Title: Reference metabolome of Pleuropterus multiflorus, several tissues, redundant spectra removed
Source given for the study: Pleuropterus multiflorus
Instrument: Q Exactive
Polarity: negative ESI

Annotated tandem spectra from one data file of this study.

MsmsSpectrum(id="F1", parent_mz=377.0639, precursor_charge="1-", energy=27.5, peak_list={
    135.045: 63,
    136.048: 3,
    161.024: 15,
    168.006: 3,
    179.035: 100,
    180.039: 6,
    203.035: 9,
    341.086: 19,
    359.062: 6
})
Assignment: Ion C15H18ClO9-, likely [M+Cl]- of C15H18O9; structure open.
Peak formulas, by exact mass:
- 135.045 = C8H7O2-
- 161.024 = C9H5O3-
- 179.035 = C9H7O4-
- 203.035 = C11H7O4-

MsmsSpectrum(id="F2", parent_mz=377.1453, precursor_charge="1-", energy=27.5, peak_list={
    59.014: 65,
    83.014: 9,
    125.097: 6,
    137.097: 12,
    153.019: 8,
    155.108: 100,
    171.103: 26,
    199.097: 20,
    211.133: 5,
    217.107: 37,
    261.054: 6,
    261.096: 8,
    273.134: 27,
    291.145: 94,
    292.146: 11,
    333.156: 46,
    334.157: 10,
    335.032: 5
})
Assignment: Ion C16H25O10-, likely [M-H]- of C16H26O10; structure open.
Peak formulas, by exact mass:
- 59.014 = C2H3O2-
- 83.014 = C4H3O2-
- 125.097 = C8H13O-
- 137.097 = C9H13O-
- 153.019 = C7H5O4-
- 155.108 = C9H15O2-
- 171.103 = C9H15O3-
- 199.097 = C10H15O4-
- 291.145 = C13H23O7-
- 333.156 = C15H25O8-

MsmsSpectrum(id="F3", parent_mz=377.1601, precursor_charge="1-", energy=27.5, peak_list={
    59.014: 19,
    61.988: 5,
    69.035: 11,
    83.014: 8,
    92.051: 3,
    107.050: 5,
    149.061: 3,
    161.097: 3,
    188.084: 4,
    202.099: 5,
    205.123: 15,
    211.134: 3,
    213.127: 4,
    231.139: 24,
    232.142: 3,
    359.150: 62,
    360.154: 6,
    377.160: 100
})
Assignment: Ion C20H25O7-, likely [M-H]- of C20H26O7; structure open.
Peak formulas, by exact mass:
- 59.014 = C2H3O2-
- 69.035 = C4H5O-
- 83.014 = C4H3O2-
- 107.050 = C7H7O-
- 149.061 = C9H9O2-
- 161.097 = C11H13O-
- 205.123 = C13H17O2-
- 211.134 = C12H19O3-
- 231.139 = C15H19O2-
- 359.150 = C20H23O6-
- 377.160 = precursor

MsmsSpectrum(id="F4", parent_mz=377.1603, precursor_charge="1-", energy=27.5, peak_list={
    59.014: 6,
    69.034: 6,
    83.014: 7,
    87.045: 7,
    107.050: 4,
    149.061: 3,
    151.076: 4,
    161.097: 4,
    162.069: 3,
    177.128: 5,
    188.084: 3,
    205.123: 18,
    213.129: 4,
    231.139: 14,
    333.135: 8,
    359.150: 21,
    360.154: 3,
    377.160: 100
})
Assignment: Composition C20H25O7-; not identified further.
Peak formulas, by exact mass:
- 59.014 = C2H3O2-
- 69.034 = C4H5O-
- 83.014 = C4H3O2-
- 87.045 = C4H7O2-
- 107.050 = C7H7O-
- 149.061 = C9H9O2-
- 151.076 = C9H11O2-
- 161.097 = C11H13O-
- 162.069 = C10H10O2-•
- 177.128 = C12H17O-
- 188.084 = C12H12O2-•
- 205.123 = C13H17O2-
- 213.129 = C15H17O-
- 231.139 = C15H19O2-
- 333.135 = C18H21O6-
- 359.150 = C20H23O6-
- 377.160 = precursor

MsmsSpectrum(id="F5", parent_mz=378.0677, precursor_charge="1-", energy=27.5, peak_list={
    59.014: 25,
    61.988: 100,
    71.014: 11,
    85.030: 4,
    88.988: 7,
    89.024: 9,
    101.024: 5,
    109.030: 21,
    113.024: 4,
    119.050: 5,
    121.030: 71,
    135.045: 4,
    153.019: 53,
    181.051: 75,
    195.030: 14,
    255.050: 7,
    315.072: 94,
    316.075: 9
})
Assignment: Level 4: C13H16NO12-.
Peak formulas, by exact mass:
- 59.014 = C2H3O2-
- 71.014 = C3H3O2-
- 88.988 = C2HO4-
- 89.024 = C3H5O3-
- 101.024 = C4H5O3-
- 109.030 = C6H5O2-
- 113.024 = C5H5O3-
- 119.050 = C8H7O-
- 121.030 = C7H5O2-
- 135.045 = C8H7O2-
- 153.019 = C7H5O4-
- 181.051 = C9H9O4-
- 195.030 = C9H7O5-
